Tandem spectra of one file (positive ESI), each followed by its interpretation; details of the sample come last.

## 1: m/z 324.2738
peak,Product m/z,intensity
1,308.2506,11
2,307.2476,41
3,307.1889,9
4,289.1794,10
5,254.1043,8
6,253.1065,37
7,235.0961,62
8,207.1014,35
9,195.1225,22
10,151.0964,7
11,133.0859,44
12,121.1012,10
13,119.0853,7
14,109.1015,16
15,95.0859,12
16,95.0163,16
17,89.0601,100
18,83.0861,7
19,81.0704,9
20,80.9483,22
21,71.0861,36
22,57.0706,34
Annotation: C16H38NO5+; most likely C16H34O5 as [M+NH4]+. No structure assigned. Class: Organooxygen compounds. Estimated probability 0.98. Eluted at 4.7 min.
Peak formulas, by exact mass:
  m/z 57.0706 C4H9+
  m/z 71.0861 C5H11+
  m/z 81.0704 C6H9+
  m/z 83.0861 C6H11+
  m/z 89.0601 C4H9O2+
  m/z 95.0859 C7H11+
  m/z 109.1015 C8H13+
  m/z 119.0853 C9H11+
  m/z 121.1012 C9H13+
  m/z 133.0859 C6H13O3+
  m/z 151.0964 C6H15O4+
  m/z 195.1225 C8H19O5+
  m/z 307.2476 C16H35O5+ (NH3 lost)
Structure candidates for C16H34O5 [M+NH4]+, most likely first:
  CCCCCCCCOCCOCCOCCOCCO, p=0.42
  2-[2-[2-[2-(3-methylheptoxy)ethoxy]ethoxy]ethoxy]ethanol, CCCCC(C)CCOCCOCCOCCOCCO, p=0.03
  none of these, p=0.55

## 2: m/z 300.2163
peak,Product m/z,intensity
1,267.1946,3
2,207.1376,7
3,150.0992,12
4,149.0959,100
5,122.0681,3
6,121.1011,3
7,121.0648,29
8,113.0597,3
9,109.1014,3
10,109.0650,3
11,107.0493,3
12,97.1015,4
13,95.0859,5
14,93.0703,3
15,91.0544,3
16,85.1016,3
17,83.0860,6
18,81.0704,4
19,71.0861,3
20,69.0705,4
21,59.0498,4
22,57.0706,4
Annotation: C16H30NO4+; most likely C16H26O4 as [M+NH4]+. No structure assigned. Estimated probability 0.98. Eluted at 4.5 min.
Peak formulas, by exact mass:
  m/z 59.0498 C3H7O+
  m/z 69.0705 C5H9+
  m/z 83.0860 C6H11+
  m/z 95.0859 C7H11+
  m/z 97.1015 C7H13+
  m/z 121.0648 C8H9O+
  m/z 149.0959 C10H13O+
  m/z 207.1376 C13H19O2+ (C3H11NO2 lost)

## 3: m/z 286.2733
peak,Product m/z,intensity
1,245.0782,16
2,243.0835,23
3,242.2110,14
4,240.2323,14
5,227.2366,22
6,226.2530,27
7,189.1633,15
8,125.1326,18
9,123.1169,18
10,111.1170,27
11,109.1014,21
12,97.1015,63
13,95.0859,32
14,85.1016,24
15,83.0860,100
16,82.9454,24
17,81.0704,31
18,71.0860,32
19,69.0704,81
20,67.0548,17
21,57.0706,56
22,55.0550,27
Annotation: Composition C17H36NO2+; not identified further. Estimated probability 1.00. Eluted at 4.3 min.
Peak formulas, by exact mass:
  m/z 55.0550 C4H7+
  m/z 57.0706 C4H9+
  m/z 67.0548 C5H7+
  m/z 69.0704 C5H9+
  m/z 71.0860 C5H11+
  m/z 81.0704 C6H9+
  m/z 83.0860 C6H11+
  m/z 85.1016 C6H13+
  m/z 95.0859 C7H11+
  m/z 97.1015 C7H13+
  m/z 109.1014 C8H13+
  m/z 111.1170 C8H15+
  m/z 123.1169 C9H15+
  m/z 125.1326 C9H17+
  m/z 226.2530 C15H32N+ (C2H4O2 lost)
  m/z 227.2366 C15H31O+ (C2H5NO lost)
  m/z 240.2323 C15H30NO+ (C2H6O lost)
  m/z 242.2110 C14H28NO2+ (C3H8 lost)

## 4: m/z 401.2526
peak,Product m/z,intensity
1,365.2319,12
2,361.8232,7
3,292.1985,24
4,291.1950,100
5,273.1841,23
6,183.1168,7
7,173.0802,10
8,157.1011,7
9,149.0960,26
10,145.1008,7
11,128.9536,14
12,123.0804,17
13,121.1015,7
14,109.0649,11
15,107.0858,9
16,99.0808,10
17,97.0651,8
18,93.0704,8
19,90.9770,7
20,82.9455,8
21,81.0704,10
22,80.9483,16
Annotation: C21H37O7+; most likely C21H36O7 as [M+H]+. No structure assigned. Estimated probability 0.91. Eluted at 3.3 min.
Peak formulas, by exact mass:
  m/z 81.0704 C6H9+
  m/z 93.0704 C7H9+
  m/z 97.0651 C6H9O+
  m/z 99.0808 C6H11O+
  m/z 107.0858 C8H11+
  m/z 109.0649 C7H9O+
  m/z 121.1015 C9H13+
  m/z 123.0804 C8H11O+
  m/z 145.1008 C11H13+
  m/z 149.0960 C10H13O+
  m/z 157.1011 C12H13+
  m/z 173.0802 C8H13O4+
  m/z 183.1168 C14H15+
  m/z 291.1950 C18H27O3+
  m/z 365.2319 C21H33O5+ (2 H2O lost)

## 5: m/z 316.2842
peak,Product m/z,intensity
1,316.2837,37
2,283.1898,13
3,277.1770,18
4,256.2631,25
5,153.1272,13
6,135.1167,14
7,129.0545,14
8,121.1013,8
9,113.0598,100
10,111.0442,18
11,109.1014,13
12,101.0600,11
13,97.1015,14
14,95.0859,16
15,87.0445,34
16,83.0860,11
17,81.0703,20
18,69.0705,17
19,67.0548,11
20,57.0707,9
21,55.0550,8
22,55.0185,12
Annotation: Composition C18H38NO3+; not identified further. Estimated probability 0.96. Eluted at 4.6 min.
Peak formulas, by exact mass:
  m/z 55.0185 C3H3O+
  m/z 55.0550 C4H7+
  m/z 57.0707 C4H9+
  m/z 67.0548 C5H7+
  m/z 69.0705 C5H9+
  m/z 81.0703 C6H9+
  m/z 83.0860 C6H11+
  m/z 87.0445 C4H7O2+
  m/z 95.0859 C7H11+
  m/z 97.1015 C7H13+
  m/z 101.0600 C5H9O2+
  m/z 109.1014 C8H13+
  m/z 111.0442 C6H7O2+
  m/z 113.0598 C6H9O2+
  m/z 121.1013 C9H13+
  m/z 129.0545 C6H9O3+
  m/z 135.1167 C10H15+
  m/z 153.1272 C10H17O+
  m/z 256.2631 C16H34NO+ (C2H4O2 lost)
  m/z 316.2837 C18H38NO3+ (precursor)

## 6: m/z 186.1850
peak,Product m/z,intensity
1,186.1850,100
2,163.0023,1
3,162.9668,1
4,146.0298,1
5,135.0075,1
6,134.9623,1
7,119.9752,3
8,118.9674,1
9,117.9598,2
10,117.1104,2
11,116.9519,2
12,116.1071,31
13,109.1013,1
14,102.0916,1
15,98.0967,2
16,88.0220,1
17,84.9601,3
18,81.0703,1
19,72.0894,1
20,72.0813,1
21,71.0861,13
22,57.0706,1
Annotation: C11H24NO+; most likely C11H23NO as [M+H]+. No structure assigned. Estimated probability 0.94. Eluted at 4.7 min.
Peak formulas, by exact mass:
  m/z 57.0706 C4H9+
  m/z 71.0861 C5H11+
  m/z 72.0813 C4H10N+
  m/z 81.0703 C6H9+
  m/z 98.0967 C6H12N+ (C5H12O lost)
  m/z 102.0916 C5H12NO+ (C6H12 lost)
  m/z 116.1071 C6H14NO+ (C5H10 lost)
  m/z 186.1850 C11H24NO+ (precursor)
Structure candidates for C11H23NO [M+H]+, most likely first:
  4-methyl-N-(2-methylbutyl)pentanamide, CCC(C)CNC(=O)CCC(C)C, p=0.18
  CCC(C)CNC(=O)C(C)C(C)C (in silico), p=0.13
  N-[(2S)-2-methylbutyl]hexanamide, CCCCCC(=O)NCC(C)CC, p=0.11
  N-pentylhexanamide, CCCCCNC(=O)CCCCC, p=0.05
  3-methyl-N-(2-methylbutyl)pentanamide, CCC(C)CNC(=O)CC(C)CC, p=0.03
  none of these, p=0.50

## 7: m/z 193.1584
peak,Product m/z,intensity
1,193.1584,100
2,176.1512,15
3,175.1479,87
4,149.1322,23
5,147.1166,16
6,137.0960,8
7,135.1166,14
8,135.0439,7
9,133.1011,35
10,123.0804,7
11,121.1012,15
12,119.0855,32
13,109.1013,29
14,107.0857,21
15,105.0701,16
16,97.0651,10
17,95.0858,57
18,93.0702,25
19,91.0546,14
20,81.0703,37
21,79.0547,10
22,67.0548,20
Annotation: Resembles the [M+H-2H2O]+ spectrum of 12-Hydroxy lauric acid (O=C(O)CCCCCCCCCCCO, m/z 181.1587); the precursor differs by +C. That gives C13H21O+. The scaffold is a hypothesis. Eluted at 4.1 min.
Peak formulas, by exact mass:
  m/z 67.0548 C5H7+
  m/z 79.0547 C6H7+
  m/z 81.0703 C6H9+
  m/z 91.0546 C7H7+
  m/z 93.0702 C7H9+
  m/z 95.0858 C7H11+ (C6H10O lost)
  m/z 97.0651 C6H9O+ (C7H12 lost)
  m/z 105.0701 C8H9+ (C5H12O lost)
  m/z 107.0857 C8H11+ (C5H10O lost)
  m/z 109.1013 C8H13+ (C5H8O lost)
  m/z 119.0855 C9H11+ (C4H10O lost)
  m/z 121.1012 C9H13+ (C4H8O lost)
  m/z 123.0804 C8H11O+ (C5H10 lost)
  m/z 133.1011 C10H13+ (C3H8O lost)
  m/z 135.1166 C10H15+ (C3H6O lost)
  m/z 137.0960 C9H13O+ (C4H8 lost)
  m/z 147.1166 C11H15+ (C2H6O lost)
  m/z 149.1322 C11H17+ (C2H4O lost)
  m/z 175.1479 C13H19+ (H2O lost)
  m/z 193.1584 C13H21O+ (precursor)

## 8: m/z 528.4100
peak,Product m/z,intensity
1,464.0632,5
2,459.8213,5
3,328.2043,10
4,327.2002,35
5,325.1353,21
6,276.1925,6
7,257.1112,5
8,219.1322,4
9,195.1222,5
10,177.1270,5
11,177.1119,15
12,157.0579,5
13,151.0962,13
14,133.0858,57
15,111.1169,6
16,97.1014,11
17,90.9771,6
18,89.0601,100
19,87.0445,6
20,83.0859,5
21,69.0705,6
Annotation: C26H58NO9+; most likely C26H54O9 as [M+NH4]+. No structure assigned. Estimated probability 0.95. Eluted at 4.5 min.
Peak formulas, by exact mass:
  m/z 69.0705 C5H9+
  m/z 83.0859 C6H11+
  m/z 87.0445 C4H7O2+
  m/z 89.0601 C4H9O2+
  m/z 97.1014 C7H13+
  m/z 111.1169 C8H15+
  m/z 133.0858 C6H13O3+
  m/z 151.0962 C6H15O4+
  m/z 177.1119 C8H17O4+
  m/z 177.1270 C12H17O+
  m/z 195.1222 C8H19O5+
Structure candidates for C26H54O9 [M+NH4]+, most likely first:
  CCCCCCCCCCC(O)COCCOCCOCCOCCOCCOCCOCCO, p=0.15
  OCCCCCCCCCCCCOCCOCCOCCOCCOCCOCCOCCO (in silico), p=0.05
  CCCCCCCCCCCC(O)OCCOCCOCCOCCOCCOCCOCCO (in silico), p=0.03
  none of these, p=0.77

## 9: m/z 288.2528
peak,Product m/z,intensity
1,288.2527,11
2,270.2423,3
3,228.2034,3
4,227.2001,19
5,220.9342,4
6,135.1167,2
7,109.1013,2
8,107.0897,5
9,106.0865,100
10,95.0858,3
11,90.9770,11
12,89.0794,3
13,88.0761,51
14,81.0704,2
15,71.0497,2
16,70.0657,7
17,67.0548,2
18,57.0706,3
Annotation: Lauryl diethanolamide, C16H33NO3, [M+H]+, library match (level 2). SMILES CCCCCCCCCCCC(=O)N(CCO)CCO Chain, branch and double-bond positions are not determined. (Lipids and lipid-like molecules > Fatty Acyls). Eluted at 4.7 min.
Peak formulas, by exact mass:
  m/z 57.0706 C4H9+
  m/z 67.0548 C5H7+
  m/z 70.0657 C4H8N+
  m/z 81.0704 C6H9+
  m/z 88.0761 C4H10NO+
  m/z 95.0858 C7H11+
  m/z 106.0865 C4H12NO2+
  m/z 109.1013 C8H13+
  m/z 227.2001 C14H27O2+ (C2H7NO lost)
  m/z 270.2423 C16H32NO2+ (H2O lost)
  m/z 288.2527 C16H34NO3+ (precursor)

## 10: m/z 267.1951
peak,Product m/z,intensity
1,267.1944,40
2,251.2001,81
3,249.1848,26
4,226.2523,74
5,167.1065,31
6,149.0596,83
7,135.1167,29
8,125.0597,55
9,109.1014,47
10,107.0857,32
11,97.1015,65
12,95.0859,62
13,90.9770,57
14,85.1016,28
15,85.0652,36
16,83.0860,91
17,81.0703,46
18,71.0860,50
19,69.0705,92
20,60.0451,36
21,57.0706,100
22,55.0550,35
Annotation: Composition C16H27O3+; not identified further. Estimated probability 0.99. Eluted at 5.1 min.
Peak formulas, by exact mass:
  m/z 55.0550 C4H7+
  m/z 57.0706 C4H9+
  m/z 69.0705 C5H9+
  m/z 71.0860 C5H11+
  m/z 81.0703 C6H9+
  m/z 83.0860 C6H11+
  m/z 85.0652 C5H9O+
  m/z 85.1016 C6H13+
  m/z 95.0859 C7H11+
  m/z 97.1015 C7H13+
  m/z 107.0857 C8H11+
  m/z 109.1014 C8H13+
  m/z 125.0597 C7H9O2+
  m/z 135.1167 C10H15+
  m/z 167.1065 C10H15O2+
  m/z 249.1848 C16H25O2+ (H2O lost)
  m/z 267.1944 C16H27O3+ (precursor)

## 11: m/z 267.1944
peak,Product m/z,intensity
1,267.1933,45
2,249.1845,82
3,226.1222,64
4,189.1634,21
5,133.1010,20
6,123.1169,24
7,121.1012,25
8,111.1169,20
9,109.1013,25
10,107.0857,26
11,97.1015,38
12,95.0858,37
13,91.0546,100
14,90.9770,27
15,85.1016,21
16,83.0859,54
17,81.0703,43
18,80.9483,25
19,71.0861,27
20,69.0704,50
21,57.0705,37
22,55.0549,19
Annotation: Composition C16H27O3+; not identified further. Estimated probability 1.00. Eluted at 4.3 min.
Peak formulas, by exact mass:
  m/z 55.0549 C4H7+
  m/z 57.0705 C4H9+
  m/z 69.0704 C5H9+
  m/z 71.0861 C5H11+
  m/z 81.0703 C6H9+
  m/z 83.0859 C6H11+
  m/z 85.1016 C6H13+
  m/z 91.0546 C7H7+
  m/z 95.0858 C7H11+
  m/z 97.1015 C7H13+
  m/z 107.0857 C8H11+
  m/z 109.1013 C8H13+
  m/z 111.1169 C8H15+
  m/z 121.1012 C9H13+
  m/z 123.1169 C9H15+
  m/z 133.1010 C10H13+
  m/z 189.1634 C14H21+ (C2H6O3 lost)
  m/z 249.1845 C16H25O2+ (H2O lost)
  m/z 267.1933 C16H27O3+ (precursor)

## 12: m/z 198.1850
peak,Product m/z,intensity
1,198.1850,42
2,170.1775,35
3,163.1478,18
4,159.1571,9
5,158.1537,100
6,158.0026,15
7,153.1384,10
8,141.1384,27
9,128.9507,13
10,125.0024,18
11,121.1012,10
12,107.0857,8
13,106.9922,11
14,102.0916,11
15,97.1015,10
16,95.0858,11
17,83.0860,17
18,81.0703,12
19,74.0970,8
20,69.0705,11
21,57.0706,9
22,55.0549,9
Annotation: Composition C12H24NO+; not identified further. Estimated probability 1.00. Eluted at 3.8 min.
Peak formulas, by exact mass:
  m/z 55.0549 C4H7+
  m/z 57.0706 C4H9+
  m/z 69.0705 C5H9+
  m/z 81.0703 C6H9+
  m/z 83.0860 C6H11+
  m/z 95.0858 C7H11+
  m/z 97.1015 C7H13+
  m/z 107.0857 C8H11+ (C4H13NO lost)
  m/z 121.1012 C9H13+ (C3H11NO lost)
  m/z 158.1537 C9H20NO+ (C3H4 lost)
  m/z 163.1478 C12H19+ (H2O + NH3 lost)
  m/z 198.1850 C12H24NO+ (precursor)

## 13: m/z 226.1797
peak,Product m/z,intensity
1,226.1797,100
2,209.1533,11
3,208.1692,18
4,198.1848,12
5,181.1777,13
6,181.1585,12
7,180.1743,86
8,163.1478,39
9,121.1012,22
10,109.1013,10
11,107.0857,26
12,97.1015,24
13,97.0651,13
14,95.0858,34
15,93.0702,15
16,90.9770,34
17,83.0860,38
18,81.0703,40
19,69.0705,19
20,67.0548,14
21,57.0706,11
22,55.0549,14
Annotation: Composition C13H24NO2+; not identified further. Estimated probability 1.00. Eluted at 3.8 min.
Peak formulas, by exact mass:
  m/z 55.0549 C4H7+
  m/z 57.0706 C4H9+
  m/z 67.0548 C5H7+
  m/z 69.0705 C5H9+
  m/z 81.0703 C6H9+
  m/z 83.0860 C6H11+
  m/z 93.0702 C7H9+
  m/z 95.0858 C7H11+
  m/z 97.0651 C6H9O+
  m/z 97.1015 C7H13+
  m/z 107.0857 C8H11+
  m/z 109.1013 C8H13+
  m/z 121.1012 C9H13+
  m/z 163.1478 C12H19+ (CH5NO2 lost)
  m/z 180.1743 C12H22N+ (CH2O2 lost)
  m/z 181.1585 C12H21O+ (CH3NO lost)
  m/z 198.1848 C12H24NO+ (CO lost)
  m/z 208.1692 C13H22NO+ (H2O lost)
  m/z 209.1533 C13H21O2+ (NH3 lost)
  m/z 226.1797 C13H24NO2+ (precursor)
Structure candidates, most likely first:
  13-amino-13-oxotridecanoic acid, NC(=O)CCCCCCCCCCCC(=O)O as [M+H-H2O]+ (in silico), p=0.09
  azacyclotetradecane-2,14-dione, O=C1CCCCCCCCCCCC(=O)N1 as [M+H]+, p=0.03
  12-(methylamino)-12-oxododecanoic acid, CNC(=O)CCCCCCCCCCC(=O)O as [M+H-H2O]+, p=0.03
  none of these, p=0.85

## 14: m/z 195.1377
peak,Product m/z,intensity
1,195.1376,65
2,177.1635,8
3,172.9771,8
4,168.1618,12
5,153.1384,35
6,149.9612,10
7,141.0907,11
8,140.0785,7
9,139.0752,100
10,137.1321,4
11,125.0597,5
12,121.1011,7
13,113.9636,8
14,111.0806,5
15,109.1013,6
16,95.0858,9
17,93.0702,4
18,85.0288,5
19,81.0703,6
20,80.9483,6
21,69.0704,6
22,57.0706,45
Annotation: C12H19O2+; most likely C12H18O2 as [M+H]+. No structure assigned. Estimated probability 0.93. Eluted at 4.7 min.
Peak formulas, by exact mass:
  m/z 57.0706 C4H9+
  m/z 69.0704 C5H9+
  m/z 81.0703 C6H9+
  m/z 85.0288 C4H5O2+
  m/z 93.0702 C7H9+
  m/z 95.0858 C7H11+
  m/z 109.1013 C8H13+ (C4H6O2 lost)
  m/z 111.0806 C7H11O+ (C5H8O lost)
  m/z 121.1011 C9H13+ (C3H6O2 lost)
  m/z 125.0597 C7H9O2+ (C5H10 lost)
  m/z 139.0752 C8H11O2+ (C4H8 lost)
  m/z 141.0907 C8H13O2+ (C4H6 lost)
  m/z 195.1376 C12H19O2+ (precursor)

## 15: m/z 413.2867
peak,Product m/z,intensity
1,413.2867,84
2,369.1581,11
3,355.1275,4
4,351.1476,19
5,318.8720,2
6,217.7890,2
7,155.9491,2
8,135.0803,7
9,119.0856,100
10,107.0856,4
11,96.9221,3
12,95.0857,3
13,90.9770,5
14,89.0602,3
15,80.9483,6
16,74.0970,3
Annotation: C21H42NaO6+; most likely C21H42O6 as [M+Na]+. No structure assigned. This ion alone may not settle the call. Estimated probability 0.90. Eluted at 4.7 min.
Peak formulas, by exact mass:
  m/z 107.0856 C8H11+
  m/z 119.0856 C9H11+
  m/z 135.0803 C9H11O+
  m/z 413.2867 C21H42NaO6+ (precursor)

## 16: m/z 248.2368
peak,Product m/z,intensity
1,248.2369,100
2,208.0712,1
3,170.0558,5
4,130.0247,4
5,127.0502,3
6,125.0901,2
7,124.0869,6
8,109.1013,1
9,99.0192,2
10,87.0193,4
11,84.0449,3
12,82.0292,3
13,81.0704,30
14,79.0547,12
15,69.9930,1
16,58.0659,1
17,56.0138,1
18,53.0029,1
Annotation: Composition C17H30N+; not identified further. Estimated probability 0.99. Eluted at 4.7 min.
Peak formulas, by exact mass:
  m/z 58.0659 C3H8N+
  m/z 79.0547 C6H7+
  m/z 81.0704 C6H9+
  m/z 248.2369 C17H30N+ (precursor)

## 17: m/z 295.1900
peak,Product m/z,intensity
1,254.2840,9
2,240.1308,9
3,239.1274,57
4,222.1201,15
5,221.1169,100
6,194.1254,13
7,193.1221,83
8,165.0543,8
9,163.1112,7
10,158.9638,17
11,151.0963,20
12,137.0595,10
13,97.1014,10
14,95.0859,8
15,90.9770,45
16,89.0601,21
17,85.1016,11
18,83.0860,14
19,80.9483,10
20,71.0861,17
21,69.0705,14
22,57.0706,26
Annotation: C17H27O4+; most likely C17H26O4 as [M+H]+. No structure assigned. Estimated probability 0.94. Eluted at 5.0 min.
Peak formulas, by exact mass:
  m/z 57.0706 C4H9+
  m/z 69.0705 C5H9+
  m/z 71.0861 C5H11+
  m/z 83.0860 C6H11+
  m/z 85.1016 C6H13+
  m/z 95.0859 C7H11+
  m/z 97.1014 C7H13+
  m/z 137.0595 C8H9O2+
  m/z 151.0963 C6H15O4+
  m/z 163.1112 C11H15O+
  m/z 165.0543 C9H9O3+
  m/z 193.1221 C12H17O2+
  m/z 221.1169 C13H17O3+ (C4H10O lost)
  m/z 239.1274 C13H19O4+ (C4H8 lost)

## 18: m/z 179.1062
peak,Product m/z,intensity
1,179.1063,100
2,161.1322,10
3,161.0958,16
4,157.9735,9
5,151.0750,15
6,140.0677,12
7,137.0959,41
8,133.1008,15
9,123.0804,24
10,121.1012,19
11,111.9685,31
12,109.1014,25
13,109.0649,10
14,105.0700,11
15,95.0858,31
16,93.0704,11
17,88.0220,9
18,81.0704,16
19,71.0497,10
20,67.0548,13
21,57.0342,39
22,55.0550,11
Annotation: C11H15O2+; most likely C11H14O2 as [M+H]+. No structure assigned. Estimated probability 0.93. Eluted at 4.5 min.
Peak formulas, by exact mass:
  m/z 55.0550 C4H7+
  m/z 57.0342 C3H5O+
  m/z 67.0548 C5H7+
  m/z 71.0497 C4H7O+
  m/z 81.0704 C6H9+ (C5H6O2 lost)
  m/z 93.0704 C7H9+ (C4H6O2 lost)
  m/z 95.0858 C7H11+ (C4H4O2 lost)
  m/z 105.0700 C8H9+ (C3H6O2 lost)
  m/z 109.0649 C7H9O+ (C4H6O lost)
  m/z 109.1014 C8H13+ (C3H2O2 lost)
  m/z 121.1012 C9H13+ (C2H2O2 lost)
  m/z 123.0804 C8H11O+ (C3H4O lost)
  m/z 133.1008 C10H13+ (CH2O2 lost)
  m/z 137.0959 C9H13O+ (C2H2O lost)
  m/z 151.0750 C9H11O2+ (C2H4 lost)
  m/z 161.0958 C11H13O+ (H2O lost)
  m/z 179.1063 C11H15O2+ (precursor)

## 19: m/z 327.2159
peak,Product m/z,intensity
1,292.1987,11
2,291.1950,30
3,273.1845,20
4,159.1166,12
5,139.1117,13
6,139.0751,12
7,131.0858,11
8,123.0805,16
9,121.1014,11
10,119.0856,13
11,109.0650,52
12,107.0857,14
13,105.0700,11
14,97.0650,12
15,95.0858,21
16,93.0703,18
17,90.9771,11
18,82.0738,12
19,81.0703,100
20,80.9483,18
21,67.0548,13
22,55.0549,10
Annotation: Composition C18H31O5+; not identified further. Estimated probability 0.99. Eluted at 3.9 min.
Peak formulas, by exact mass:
  m/z 55.0549 C4H7+
  m/z 67.0548 C5H7+
  m/z 81.0703 C6H9+
  m/z 93.0703 C7H9+
  m/z 95.0858 C7H11+
  m/z 97.0650 C6H9O+
  m/z 105.0700 C8H9+
  m/z 107.0857 C8H11+
  m/z 109.0650 C7H9O+
  m/z 119.0856 C9H11+
  m/z 121.1014 C9H13+
  m/z 123.0805 C8H11O+
  m/z 131.0858 C10H11+
  m/z 139.0751 C8H11O2+
  m/z 139.1117 C9H15O+
  m/z 159.1166 C12H15+
  m/z 273.1845 C18H25O2+ (3 H2O lost)

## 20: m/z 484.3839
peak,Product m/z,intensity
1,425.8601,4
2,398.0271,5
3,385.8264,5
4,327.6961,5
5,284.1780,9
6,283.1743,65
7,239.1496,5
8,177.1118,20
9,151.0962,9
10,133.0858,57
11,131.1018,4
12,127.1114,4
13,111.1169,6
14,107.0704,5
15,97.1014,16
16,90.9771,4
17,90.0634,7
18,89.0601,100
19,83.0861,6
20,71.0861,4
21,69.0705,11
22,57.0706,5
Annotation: C24H54NO8+; most likely C24H50O8 as [M+NH4]+. No structure assigned. Estimated probability 0.95. Eluted at 4.5 min.
Peak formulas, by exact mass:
  m/z 57.0706 C4H9+
  m/z 69.0705 C5H9+
  m/z 71.0861 C5H11+
  m/z 83.0861 C6H11+
  m/z 89.0601 C4H9O2+
  m/z 97.1014 C7H13+
  m/z 107.0704 C4H11O3+
  m/z 111.1169 C8H15+
  m/z 133.0858 C6H13O3+
  m/z 151.0962 C6H15O4+
  m/z 177.1118 C8H17O4+
  m/z 239.1496 C10H23O6+
Structure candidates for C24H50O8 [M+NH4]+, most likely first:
  OCCCCCCCCCCCCOCCOCCOCCOCCOCCOCCO, p=0.26
  CCCCCCCCCCC(O)COCCOCCOCCOCCOCCOCCO, p=0.06
  none of these, p=0.68

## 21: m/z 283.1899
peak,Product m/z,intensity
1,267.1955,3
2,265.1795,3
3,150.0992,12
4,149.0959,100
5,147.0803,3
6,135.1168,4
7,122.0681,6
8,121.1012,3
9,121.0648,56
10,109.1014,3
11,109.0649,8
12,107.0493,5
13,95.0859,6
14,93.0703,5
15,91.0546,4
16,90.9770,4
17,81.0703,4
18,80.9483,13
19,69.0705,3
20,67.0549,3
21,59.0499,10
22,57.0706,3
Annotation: C16H27O4+; most likely C16H26O4 as [M+H]+. No structure assigned. Estimated probability 0.93. Eluted at 4.5 min.
Peak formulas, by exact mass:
  m/z 59.0499 C3H7O+
  m/z 81.0703 C6H9+
  m/z 91.0546 C7H7+
  m/z 93.0703 C7H9+
  m/z 95.0859 C7H11+
  m/z 107.0493 C7H7O+
  m/z 109.0649 C7H9O+
  m/z 121.0648 C8H9O+
  m/z 149.0959 C10H13O+

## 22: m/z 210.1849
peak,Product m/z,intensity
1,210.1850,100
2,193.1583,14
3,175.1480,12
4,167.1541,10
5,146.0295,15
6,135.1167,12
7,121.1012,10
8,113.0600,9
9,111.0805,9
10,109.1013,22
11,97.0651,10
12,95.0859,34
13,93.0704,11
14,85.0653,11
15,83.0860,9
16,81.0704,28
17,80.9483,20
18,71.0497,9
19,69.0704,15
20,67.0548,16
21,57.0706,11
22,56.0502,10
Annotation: Composition C13H24NO+; not identified further. Estimated probability 0.95. Eluted at 3.8 min.
Peak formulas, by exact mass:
  m/z 56.0502 C3H6N+
  m/z 57.0706 C4H9+
  m/z 67.0548 C5H7+
  m/z 69.0704 C5H9+
  m/z 71.0497 C4H7O+
  m/z 81.0704 C6H9+
  m/z 83.0860 C6H11+
  m/z 85.0653 C5H9O+
  m/z 93.0704 C7H9+
  m/z 95.0859 C7H11+
  m/z 97.0651 C6H9O+
  m/z 109.1013 C8H13+
  m/z 111.0805 C7H11O+ (C6H13N lost)
  m/z 121.1012 C9H13+ (C4H11NO lost)
  m/z 135.1167 C10H15+ (C3H9NO lost)
  m/z 175.1480 C13H19+ (H2O + NH3 lost)
  m/z 193.1583 C13H21O+ (NH3 lost)
  m/z 210.1850 C13H24NO+ (precursor)

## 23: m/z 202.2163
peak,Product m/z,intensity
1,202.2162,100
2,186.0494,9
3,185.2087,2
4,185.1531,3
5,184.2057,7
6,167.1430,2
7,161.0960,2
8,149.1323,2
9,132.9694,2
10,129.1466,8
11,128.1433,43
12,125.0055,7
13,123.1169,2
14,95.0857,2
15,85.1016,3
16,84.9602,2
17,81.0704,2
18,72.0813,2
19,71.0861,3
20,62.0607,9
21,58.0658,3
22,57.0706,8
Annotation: C12H28NO+; most likely C12H27NO as [M+H]+. No structure assigned. Estimated probability 0.94. Eluted at 3.7 min.
Peak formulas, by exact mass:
  m/z 57.0706 C4H9+
  m/z 58.0658 C3H8N+
  m/z 62.0607 C2H8NO+
  m/z 71.0861 C5H11+
  m/z 81.0704 C6H9+
  m/z 85.1016 C6H13+
  m/z 128.1433 C8H18N+ (C4H10O lost)
  m/z 184.2057 C12H26N+ (H2O lost)
  m/z 202.2162 C12H28NO+ (precursor)

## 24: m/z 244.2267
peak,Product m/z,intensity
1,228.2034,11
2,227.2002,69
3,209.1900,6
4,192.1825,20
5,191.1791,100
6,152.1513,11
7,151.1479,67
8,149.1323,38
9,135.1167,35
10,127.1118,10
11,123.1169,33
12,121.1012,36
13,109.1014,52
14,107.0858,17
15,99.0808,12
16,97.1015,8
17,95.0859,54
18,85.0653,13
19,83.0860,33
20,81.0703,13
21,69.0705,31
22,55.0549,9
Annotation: Composition C14H30NO2+; not identified further. Estimated probability 1.00. Eluted at 4.8 min.
Peak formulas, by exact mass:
  m/z 55.0549 C4H7+
  m/z 69.0705 C5H9+
  m/z 81.0703 C6H9+
  m/z 83.0860 C6H11+
  m/z 85.0653 C5H9O+
  m/z 95.0859 C7H11+
  m/z 97.1015 C7H13+
  m/z 99.0808 C6H11O+
  m/z 107.0858 C8H11+
  m/z 109.1014 C8H13+
  m/z 121.1012 C9H13+
  m/z 123.1169 C9H15+
  m/z 127.1118 C8H15O+
  m/z 149.1323 C11H17+ (C3H13NO2 lost)
  m/z 151.1479 C11H19+ (C3H11NO2 lost)
  m/z 191.1791 C14H23+ (2 H2O + NH3 lost)
  m/z 209.1900 C14H25O+ (H2O + NH3 lost)
  m/z 227.2002 C14H27O2+ (NH3 lost)

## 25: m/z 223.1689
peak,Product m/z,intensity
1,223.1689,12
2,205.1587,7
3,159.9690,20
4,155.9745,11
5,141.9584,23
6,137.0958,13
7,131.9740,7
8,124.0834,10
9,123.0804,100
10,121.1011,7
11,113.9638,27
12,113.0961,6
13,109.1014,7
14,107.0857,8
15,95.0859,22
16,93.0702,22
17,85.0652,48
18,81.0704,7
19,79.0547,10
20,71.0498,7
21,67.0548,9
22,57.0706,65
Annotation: Composition C14H23O2+; not identified further. Estimated probability 1.00. Eluted at 4.9 min.
Peak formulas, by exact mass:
  m/z 57.0706 C4H9+
  m/z 67.0548 C5H7+
  m/z 71.0498 C4H7O+
  m/z 79.0547 C6H7+
  m/z 81.0704 C6H9+
  m/z 85.0652 C5H9O+
  m/z 93.0702 C7H9+
  m/z 95.0859 C7H11+
  m/z 107.0857 C8H11+
  m/z 109.1014 C8H13+
  m/z 113.0961 C7H13O+
  m/z 121.1011 C9H13+
  m/z 123.0804 C8H11O+
  m/z 137.0958 C9H13O+ (C5H10O lost)
  m/z 205.1587 C14H21O+ (H2O lost)
  m/z 223.1689 C14H23O2+ (precursor)

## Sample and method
Instrument: Q Exactive
Study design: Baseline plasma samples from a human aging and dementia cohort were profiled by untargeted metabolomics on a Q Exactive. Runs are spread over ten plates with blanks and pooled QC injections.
Run type: blank
Title: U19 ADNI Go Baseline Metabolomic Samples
Keywords: plasma
